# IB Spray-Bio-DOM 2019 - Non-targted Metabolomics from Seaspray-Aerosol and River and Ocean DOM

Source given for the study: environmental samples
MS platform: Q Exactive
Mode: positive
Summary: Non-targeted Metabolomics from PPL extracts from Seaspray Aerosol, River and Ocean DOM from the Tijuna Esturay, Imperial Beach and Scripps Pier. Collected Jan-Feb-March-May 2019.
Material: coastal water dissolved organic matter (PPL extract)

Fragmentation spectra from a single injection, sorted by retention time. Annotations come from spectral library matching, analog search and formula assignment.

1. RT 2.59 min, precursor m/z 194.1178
91.0543 [2](C7H7+) 101.0599 [2](C5H9O2+ (C6H7N lost)) 106.0650 [2](C7H8N+ (C4H8O2 lost)) 120.0811 [3](C8H10N+ (C3H6O2 lost)) 128.1070 [2](C7H14NO+ (C4H2O lost)) 134.0964 [10](C9H12N+ (C2H4O2 lost)) 135.0442 [3](C8H7O2+ (C3H9N lost)) 148.0754 [2](C9H10NO+ (C2H6O lost)) 148.1120 [2](C10H14N+ (CH2O2 lost)) 152.1068 [2](C9H14NO+ (C2H2O lost)) 162.0553 [3] 162.0915 [27](C10H12NO+ (CH4O lost)) 166.0858 [2](C9H12NO2+ (C2H4 lost)) 166.1228 [2](C10H16NO+ (CO lost)) 176.0703 [6] 176.1068 [8](C11H14NO+ (H2O lost)) 176.1431 [3] 194.1176 [100](C11H16NO2+ precursor)
ID: C11H16NO2+; most likely C11H15NO2 as [M+H]+. No structure assigned. (p = 0.75)

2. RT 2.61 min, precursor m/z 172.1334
91.0543 [2](C7H7+ (C2H11NO2 lost)) 93.0700 [2](C7H9+ (C2H9NO2 lost)) 95.0856 [7](C7H11+ (C2H7NO2 lost)) 109.1013 [4](C8H13+ (CH5NO2 lost)) 112.0758 [3] 119.0857 [8](C9H11+ (2 H2O + NH3 lost)) 126.0915 [1] 126.1279 [1](C8H16N+ (CH2O2 lost)) 136.1122 [2](C9H14N+ (2 H2O lost)) 137.0963 [40](C9H13O+ (H2O + NH3 lost)) 154.0876 [3] 154.1228 [100](C9H16NO+ (H2O lost)) 155.1068 [5](C9H15O2+ (NH3 lost)) 172.1333 [55](C9H18NO2+ precursor)
ID: Level 2: gabapentin | C9H17NO2 | [M+H]+ | NCC1(CC(=O)O)CCCCC1. Class: Organic acids and derivatives / Carboxylic acids and derivatives.

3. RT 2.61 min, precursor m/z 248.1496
84.0811 [2] 88.0759 [100](C4H10NO+) 91.0545 [2] 97.0651 [2] 106.0864 [17](C4H12NO2+) 111.0443 [6](C6H7O2+) 115.0392 [2] 115.0754 [4] 116.0709 [2] 129.0547 [2] 143.0707 [3] 155.0706 [8](C8H11O3+ (C3H11NO2 lost)) 187.0967 [24](C9H15O4+ (C2H7NO lost)) 212.1285 [2] 216.0871 [2] 230.1185 [2] 230.1390 [8](C11H20NO4+ (H2O lost)) 248.1489 [21](C11H22NO5+ precursor)
ID: C11H22NO5+; most likely C11H21NO5 as [M+H]+. No structure assigned. (p = 0.95).
Structure candidates for C11H21NO5 [M+H]+, most likely first: 7-[bis(2-hydroxyethyl)amino]-7-oxoheptanoic acid, O=C(O)CCCCCC(=O)N(CCO)CCO 0.08; O=C(O)CCCCCC(=O)OCCNCCO (in silico) 0.06; none of these 0.86

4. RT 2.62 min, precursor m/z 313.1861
83.0494 [4](C5H7O+) 87.0442 [7](C4H7O2+) 89.0599 [100](C4H9O2+) 99.0441 [3] 101.0599 [70](C5H9O2+) 107.0704 [8](C4H11O3+) 115.0755 [2] 119.0704 [3] 127.0754 [2] 133.0861 [34] 145.0861 [42](C7H13O3+) 151.0967 [8](C6H15O4+) 163.0969 [7](C7H15O4+) 195.1240 [2] 207.1230 [9](C9H19O5+) 225.1344 [3] 269.1596 [2] 295.1292 [2]
ID: C13H29O8+; most likely C13H28O8 as [M+H]+. No structure assigned. (p = 0.99)

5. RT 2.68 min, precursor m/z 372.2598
84.0811 [6] 86.0967 [5] 87.0443 [10](C4H7O2+) 89.0599 [100](C4H9O2+) 99.0442 [5](C5H7O2+) 101.0600 [6](C5H9O2+) 103.0392 [26](C4H7O3+) 130.0868 [4] 131.0704 [5](C6H11O3+) 133.0862 [92] 143.0704 [5](C7H11O3+) 177.1127 [26](C8H17O4+) 239.1491 [5](C10H23O6+) 319.0822 [4] 327.2019 [75](C14H31O8+ (C2H7N lost)) 354.1144 [6] 354.1620 [4] 372.2579 [6](C16H38NO8+ precursor)
ID: C16H38NO8+; most likely C16H34O8 as [M+NH4]+. No structure assigned. Likely class: Organooxygen compounds. (p = 0.93).
Structure candidates for C16H34O8 [M+NH4]+, most likely first: CCOCCOCCOCCOCCOCCOCCOCCO 0.20; none of these 0.80

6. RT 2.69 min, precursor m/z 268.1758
84.0809 [3] 87.0443 [6](C4H7O2+) 89.0599 [7](C4H9O2+) 101.0599 [11](C5H9O2+) 103.0392 [3] 117.0548 [100](C5H9O3+) 133.0863 [4] 135.0649 [3] 161.0810 [3] 163.0969 [10](C7H15O4+) 191.0919 [4](C8H15O5+ (C3H11NO lost)) 209.1289 [6] 222.1101 [3] 223.1181 [76](C9H19O6+ (C2H7N lost)) 250.0708 [5] 250.1103 [5] 250.1425 [6] 268.1774 [6](C11H26NO6+ precursor)
ID: C11H26NO6+; most likely C11H22O6 as [M+NH4]+. No structure assigned. Likely class: Carboxylic acids and derivatives. (p = 0.96).
Structure candidates for C11H22O6 [M+NH4]+, most likely first: methyl 2-[2-[2-(2-ethoxyethoxy)ethoxy]ethoxy]acetate, CCOCCOCCOCCOCC(=O)OC 0.11; none of these 0.89

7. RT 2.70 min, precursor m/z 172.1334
91.0543 [2](C7H7+ (C2H11NO2 lost)) 93.0699 [2](C7H9+ (C2H9NO2 lost)) 95.0856 [7](C7H11+ (C2H7NO2 lost)) 109.1012 [4](C8H13+ (CH5NO2 lost)) 119.0856 [9](C9H11+ (2 H2O + NH3 lost)) 126.1277 [1](C8H16N+ (CH2O2 lost)) 136.1121 [2](C9H14N+ (2 H2O lost)) 137.0962 [40](C9H13O+ (H2O + NH3 lost)) 154.0885 [2] 154.1227 [100](C9H16NO+ (H2O lost)) 155.1066 [5](C9H15O2+ (NH3 lost)) 172.1332 [55](C9H18NO2+ precursor)
ID: Neutral formula C9H17NO2 ([M+H]+); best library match gabapentin, SMILES C1CCCC(CN)(CC(=O)O)C1. Class: Organic acids and derivatives / Carboxylic acids and derivatives.

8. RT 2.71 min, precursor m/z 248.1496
83.0494 [2] 84.0811 [1] 88.0759 [100](C4H10NO+) 97.0649 [1] 106.0864 [7](C4H12NO2+) 111.0442 [7](C6H7O2+) 115.0756 [3] 129.0549 [2] 143.0702 [1] 155.0705 [9](C8H11O3+ (C3H11NO2 lost)) 185.0709 [2] 187.0967 [20](C9H15O4+ (C2H7NO lost)) 216.1231 [2] 230.1200 [1] 230.1377 [1] 231.0775 [1] 248.1492 [24](C11H22NO5+ precursor)
ID: C11H22NO5+; most likely C11H21NO5 as [M+H]+. No structure assigned. (p = 0.96).
Structure candidates for C11H21NO5 [M+H]+, most likely first: 7-[bis(2-hydroxyethyl)amino]-7-oxoheptanoic acid, O=C(O)CCCCCC(=O)N(CCO)CCO 0.08; O=C(O)CCCCCC(=O)OCCNCCO (in silico) 0.06; none of these 0.86

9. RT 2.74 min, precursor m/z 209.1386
89.0598 [60](C4H9O2+) 103.0755 [100](C5H11O2+) 107.0704 [1] 121.0860 [2] 133.0861 [20] 147.1017 [6](C7H15O3+ (C2H6O2 lost)) 165.1125 [2] 177.1128 [1] 209.1380 [6](C9H21O5+ precursor)
ID: Ion formula C9H21O5+; adduct and structure open. Likely class: Organooxygen compounds. (p = 1.00)

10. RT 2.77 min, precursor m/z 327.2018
84.0810 [1] 87.0442 [3] 89.0599 [100](C4H9O2+) 98.9844 [2] 107.0704 [3] 115.0761 [1] 133.0861 [55] 177.1125 [11](C8H17O4+) 234.0393 [1] 239.1498 [2] 283.1771 [2] 309.0297 [2] 309.1454 [1] 327.1992 [11](C14H31O8+ precursor)
ID: [M+H]+ of C14H30O8: heptaethylene glycol, OCCOCCOCCOCCOCCOCCOCCO. Likely class: Organooxygen compounds. (p = 0.98).
Structure candidates for C14H30O8 [M+H]+, most likely first: heptaethylene glycol, OCCOCCOCCOCCOCCOCCOCCO 0.98; none of these 0.02

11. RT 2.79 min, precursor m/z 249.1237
120.0808 [5](C8H10N+) 130.0654 [6](C9H8N+) 144.0810 [38](C10H10N+) 146.0602 [4] 154.0653 [5](C11H8N+ (C2H9NO3 lost)) 158.0966 [62](C11H12N+ (C2H5NO3 lost)) 160.0758 [4](C10H10NO+ (C3H7NO2 lost)) 168.0810 [23](C12H10N+ (CH7NO3 lost)) 172.0759 [50](C11H10NO+ (C2H7NO2 lost)) 186.0912 [5](C12H12NO+ (CH5NO2 lost)) 188.0707 [15](C11H10NO2+ (C2H7NO lost)) 196.0760 [12](C13H10NO+ (2 H2O + NH3 lost)) 202.0864 [4] 214.0865 [53](C13H12NO2+ (H2O + NH3 lost)) 231.1136 [49](C13H15N2O2+ (H2O lost)) 231.1738 [5] 232.0972 [100](C13H14NO3+ (NH3 lost)) 249.1241 [38](C13H17N2O3+ precursor)
ID: C13H17N2O3+; most likely C13H16N2O3 as [M+H]+. No structure assigned. (p = 0.80).
Structure candidates for C13H16N2O3 [M+H]+, most likely first: 2-amino-3-[2-(2-hydroxyethyl)-1H-indol-3-yl]propanoic acid, NC(Cc1c(CCO)[nH]c2ccccc12)C(=O)O 0.19; NC(CC12OCCC1Nc1ccccc12)C(=O)O 0.03; NC(CC12CCOC1Nc1ccccc12)C(=O)O 0.03; none of these 0.75

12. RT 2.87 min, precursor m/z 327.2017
87.0442 [3] 89.0599 [100](C4H9O2+) 107.0705 [3] 133.0861 [55] 177.1125 [11](C8H17O4+) 221.1387 [1] 239.1493 [2] 283.1759 [2] 327.2011 [8](C14H31O8+ precursor)
ID: Ion formula C14H31O8+; adduct and structure open. Likely class: Organooxygen compounds. (p = 1.00)

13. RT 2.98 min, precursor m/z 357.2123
87.0442 [7](C4H7O2+) 89.0598 [100](C4H9O2+) 99.0443 [2] 101.0598 [45](C5H9O2+) 107.0704 [4](C4H11O3+) 119.0703 [2] 133.0861 [56] 145.0861 [32](C7H13O3+) 151.0968 [6](C6H15O4+) 163.0976 [5](C7H15O4+) 175.0873 [3] 177.1122 [4] 189.1125 [3] 195.1235 [3] 207.1230 [5](C9H19O5+) 297.1461 [3] 340.1517 [2] 357.2091 [13](C15H33O9+ precursor)
ID: C15H33O9+; most likely C15H32O9 as [M+H]+. No structure assigned. Likely class: Glycerolipids. (p = 0.99).
Structure candidates for C15H32O9 [M+H]+, most likely first: 1,3-bis[2-[2-(2-hydroxyethoxy)ethoxy]ethoxy]propan-2-ol, OCCOCCOCCOCC(O)COCCOCCOCCO 0.10; OCCOCCOCCOCCOCC(O)COCCOCCO (in silico) 0.07; none of these 0.83

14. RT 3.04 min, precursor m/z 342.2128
84.0810 [6] 87.0443 [100](C4H7O2+) 89.0599 [28](C4H9O2+) 101.0600 [21](C5H9O2+) 103.0391 [18](C4H7O3+) 113.0598 [9](C6H9O2+) 115.0756 [7](C6H11O2+) 116.0708 [7] 117.0549 [48](C5H9O3+) 117.0912 [8](C6H13O2+) 131.0706 [27](C6H11O3+) 133.0865 [15] 135.0654 [6](C5H11O4+) 147.0656 [6](C6H11O4+) 219.1231 [6] 297.1554 [22](C12H25O8+ (C2H7N lost)) 314.1069 [6] 324.1830 [5]
ID: Ion formula C14H32NO8+; adduct and structure open. (p = 0.97)

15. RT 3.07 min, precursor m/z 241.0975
84.0809 [1] 94.0652 [11](C6H8N+) 95.0492 [2](C6H7O+) 134.0965 [2] 148.0393 [5](C8H6NO2+ (C6H7N lost)) 197.1288 [1] 209.0925 [1] 224.0709 [29](C14H10NO2+ (NH3 lost)) 241.0974 [100](C14H13N2O2+ precursor)
ID: C14H13N2O2+; most likely C14H12N2O2 as [M+H]+. No structure assigned. (p = 0.99)

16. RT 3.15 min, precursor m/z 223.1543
85.0650 [2] 87.0442 [7](C4H7O2+) 89.0599 [100](C4H9O2+) 95.0856 [2] 101.0599 [4](C5H9O2+) 103.0755 [34](C5H11O2+) 107.0705 [6](C4H11O3+) 117.0548 [17](C5H9O3+) 135.0808 [2] 136.0757 [3] 147.1018 [13](C7H15O3+ (C3H8O2 lost)) 149.0237 [3] 149.0958 [3] 149.1073 [4] 163.0751 [2] 165.1126 [4] 177.0903 [3] 191.1183 [14]
ID: C10H23O5+; most likely C10H22O5 as [M+H]+. No structure assigned. Likely class: Organooxygen compounds. (p = 0.96).
Structure candidates for C10H22O5 [M+H]+, most likely first: CC(O)COC(C)COCCOCCO (in silico) 0.16; 2-[2-[2-(2-hydroxyethoxy)ethoxy]propoxy]propan-1-ol, CC(CO)OCC(C)OCCOCCO 0.08; CC(CO)OC(C)COCCOCCO (in silico) 0.03; none of these 0.73

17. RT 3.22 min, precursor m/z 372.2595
87.0442 [3] 89.0599 [100](C4H9O2+) 107.0706 [1] 131.0706 [2] 133.0861 [91] 177.1124 [28](C8H17O4+) 195.1233 [2] 221.1387 [5] 239.1494 [6](C10H23O6+) 283.1755 [5](C12H27O7+ (C4H11NO lost)) 309.1908 [1] 327.2019 [73](C14H31O8+ (C2H7N lost)) 372.2600 [9](C16H38NO8+ precursor)
ID: C16H38NO8+; most likely C16H34O8 as [M+NH4]+. No structure assigned. Likely class: Organooxygen compounds. (p = 0.96).
Structure candidates for C16H34O8 [M+NH4]+, most likely first: CCOCCOCCOCCOCCOCCOCCOCCO 0.20; none of these 0.80

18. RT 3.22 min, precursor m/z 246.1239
83.0606 [25](C4H7N2+) 85.0286 [1] 85.0762 [1] 94.0652 [3](C6H8N+) 104.0496 [24](C7H6N+) 106.0863 [1] 145.0762 [2](C9H9N2+) 146.0601 [1] 159.0918 [7](C10H11N2+ (C3H5NO2 lost)) 172.0633 [1] 173.0712 [3](C10H9N2O+ (C3H7NO lost)) 185.0714 [1] 187.0864 [5](C11H11N2O+ (C2H5NO lost)) 204.1134 [38](C11H14N3O+ (C2H2O lost)) 213.0899 [2] 226.0981 [1] 228.1135 [100](C13H14N3O+ (H2O lost)) 246.1244 [24](C13H16N3O2+ precursor)
ID: Neutral formula C13H15N3O2 ([M+H]+); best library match 4-Acetamidoantipyrine, SMILES c1(C)c(NC(C)=O)c(=O)n(-c2ccccc2)n1C. Belongs to Organoheterocyclic compounds > Azoles.

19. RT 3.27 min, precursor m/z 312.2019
87.0442 [3] 89.0598 [21](C4H9O2+) 96.0808 [6] 101.0598 [14](C5H9O2+) 103.0395 [3] 117.0548 [100](C5H9O3+) 118.0580 [4] 131.0702 [2] 133.0862 [22] 161.0811 [9](C7H13O4+) 179.0916 [2] 207.1230 [5](C9H19O5+) 235.1180 [2] 248.0927 [3] 267.1443 [56](C11H23O7+ (C2H7N lost)) 294.1027 [3] 294.1342 [4] 312.1988 [16](C13H30NO7+ precursor)
ID: C13H30NO7+; most likely C13H26O7 as [M+NH4]+. No structure assigned. (p = 0.90).
Structure candidates for C13H26O7 [M+NH4]+, most likely first: CCOCCOCCOCCOCCOCC(=O)OC 0.08; CCOC(=O)CCOCCOCCOCCOCCO 0.07; none of these 0.85

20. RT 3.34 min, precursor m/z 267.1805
75.0444 [5](C3H7O2+) 87.0442 [4] 89.0598 [21](C4H9O2+) 97.0649 [2] 99.0806 [2] 103.0390 [2] 103.0754 [2] 113.0598 [2] 115.0755 [6](C6H11O2+) 117.0547 [100](C5H9O3+) 121.0860 [2] 131.0704 [2] 133.0860 [17] 161.0810 [3] 173.1175 [2] 191.1279 [1] 207.1234 [1]
ID: C12H27O6+; most likely C12H26O6 as [M+H]+. No structure assigned. (p = 0.88).
Structure candidates for C12H26O6 [M+H]+, most likely first: 1-[2,3-bis(2-hydroxypropoxy)propoxy]propan-2-ol, CC(O)COCC(COCC(C)O)OCC(C)O 0.07; 3-[2,3-bis(3-hydroxypropoxy)propoxy]propan-1-ol, OCCCOCC(COCCCO)OCCCO 0.07; none of these 0.86

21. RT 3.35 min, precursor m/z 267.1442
75.0444 [7](C3H7O2+) 87.0442 [4] 89.0598 [21](C4H9O2+) 97.0649 [3] 99.0805 [3] 103.0390 [3] 103.0754 [2] 113.0598 [4] 115.0755 [9](C6H11O2+) 117.0547 [100](C5H9O3+) 121.0860 [2] 131.0703 [2] 133.0860 [19] 161.0811 [3] 173.1175 [3] 191.1279 [2] 207.1235 [1] 267.1429 [2](C11H23O7+ precursor)
ID: Ion formula C11H23O7+; adduct and structure open. Likely class: Carboxylic acids and derivatives. (p = 1.00)

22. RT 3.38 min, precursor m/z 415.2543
87.0443 [6](C4H7O2+) 89.0599 [100](C4H9O2+) 107.0705 [3](C4H11O3+) 116.0712 [2] 131.0705 [2](C6H11O3+) 133.0862 [55] 175.0788 [1] 177.1125 [11](C8H17O4+) 221.1381 [1](C10H21O5+) 415.2544 [1](C18H39O10+ precursor)
ID: C18H38O10, [M+H]+: Nonaethylene glycol or an isomer (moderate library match). OCCOCCOCCOCCOCCOCCOCCOCCOCCO. Compound class: Organic oxygen compounds / Organooxygen compounds.

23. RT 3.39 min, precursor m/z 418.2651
87.0442 [12](C4H7O2+) 89.0599 [100](C4H9O2+) 99.0442 [2] 101.0599 [21](C5H9O2+) 107.0705 [3] 131.0705 [2] 133.0861 [79] 145.0861 [24](C7H13O3+) 151.0967 [3] 163.0965 [2] 177.1124 [20](C8H17O4+) 189.1123 [7](C9H17O4+) 195.1230 [8](C8H19O5+) 207.1229 [3] 215.1281 [3] 251.1493 [4] 357.2125 [5](C15H33O9+ (C2H7NO lost)) 401.2388 [31](C17H37O10+ (NH3 lost))
ID: C17H40NO10+; most likely C17H36O10 as [M+NH4]+. No structure assigned. Likely class: Glycerolipids. (p = 1.00).
Structure candidates for C17H36O10 [M+NH4]+, most likely first: OCCOCCOCCOCCOCCOCC(O)COCCOCCO (in silico) 0.08; OCCOCCOCCOCCOCC(O)COCCOCCOCCO (in silico) 0.07; none of these 0.85

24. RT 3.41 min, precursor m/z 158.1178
83.0493 [1] 83.0857 [1] 84.0810 [1] 95.0856 [2](C7H11+ (CH5NO2 lost)) 97.0649 [39](C6H9O+ (C2H7NO lost)) 97.1012 [10](C7H13+ (CH3NO2 lost)) 112.1121 [2](C7H14N+ (CH2O2 lost)) 140.1070 [4](C8H14NO+ (H2O lost)) 158.1175 [100](C8H16NO2+ precursor)
ID: Ion formula C8H16NO2+; adduct and structure open. (p = 1.00)

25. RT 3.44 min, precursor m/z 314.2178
84.0810 [2] 87.0443 [5](C4H7O2+) 89.0599 [100](C4H9O2+) 101.0600 [2] 103.0755 [5](C5H11O2+) 107.0705 [2] 115.0755 [3] 130.0866 [2] 131.0702 [2] 133.0861 [61] 147.1018 [7](C7H15O3+) 151.0968 [3] 177.1125 [15] 191.1280 [4] 195.1229 [8](C8H19O5+) 235.1545 [2] 282.1461 [2] 297.1912 [27](C13H29O7+ (NH3 lost))
ID: C13H32NO7+; most likely C13H28O7 as [M+NH4]+. No structure assigned. Likely class: Organooxygen compounds. (p = 1.00).
Structure candidates for C13H28O7 [M+NH4]+, most likely first: hexaethylene glycol monomethyl ether, COCCOCCOCCOCCOCCOCCO 0.30; OCCCOCCOCCOCCOCCOCCO 0.25; CC(O)COCCOCCOCCOCCOCCO 0.07; none of these 0.38

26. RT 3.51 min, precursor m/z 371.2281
87.0442 [4](C4H7O2+) 89.0598 [100](C4H9O2+) 107.0705 [1] 131.0704 [1] 133.0861 [54] 177.1123 [12](C8H17O4+) 221.1389 [1] 283.1753 [1] 327.2022 [1] 371.2292 [4](C16H35O9+ precursor)
ID: Ion formula C16H35O9+; adduct and structure open. Likely class: Organooxygen compounds. (p = 0.99)

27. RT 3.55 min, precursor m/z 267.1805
75.0444 [20](C3H7O2+) 87.0442 [7](C4H7O2+) 89.0599 [100](C4H9O2+) 97.0650 [10](C6H9O+) 99.0806 [9](C6H11O+) 103.0755 [15](C5H11O2+) 113.0601 [5](C6H9O2+) 115.0755 [10](C6H11O2+) 117.0548 [31](C5H9O3+) 117.0911 [5](C6H13O2+) 133.0861 [73] 147.1016 [6](C7H15O3+) 151.0966 [8](C6H15O4+) 191.1278 [7](C9H19O4+ (C3H8O2 lost)) 209.1173 [5] 209.1385 [6](C9H21O5+ (C3H6O lost)) 235.1143 [5] 249.1499 [6]
ID: C12H27O6+; most likely C12H26O6 as [M+H]+. No structure assigned. (p = 0.97)

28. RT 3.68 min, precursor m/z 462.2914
83.0494 [4](C5H7O+) 87.0443 [17](C4H7O2+) 89.0599 [100](C4H9O2+) 101.0599 [18](C5H9O2+) 103.0394 [4](C4H7O3+) 127.0756 [3] 131.0703 [4] 133.0861 [78] 135.1170 [8](C10H15+) 145.0862 [15](C7H13O3+) 152.1436 [28](C10H18N+) 177.1124 [19](C8H17O4+) 189.1127 [5](C9H17O4+) 195.1225 [5](C8H19O5+) 215.1280 [3] 239.1492 [4] 251.1491 [3] 445.2648 [25](C19H41O11+ (NH3 lost))
ID: Ion formula C19H44NO11+; adduct and structure open. Likely class: Glycerolipids. (p = 0.99)

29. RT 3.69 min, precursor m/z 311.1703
87.0443 [3] 89.0599 [30](C4H9O2+) 103.0391 [2] 103.0755 [1] 117.0547 [100](C5H9O3+) 131.0704 [2] 133.0861 [12] 161.0811 [4](C7H13O4+) 177.1125 [3]
ID: Ion formula C13H27O8+; adduct and structure open. Likely class: Carboxylic acids and derivatives. (p = 1.00)
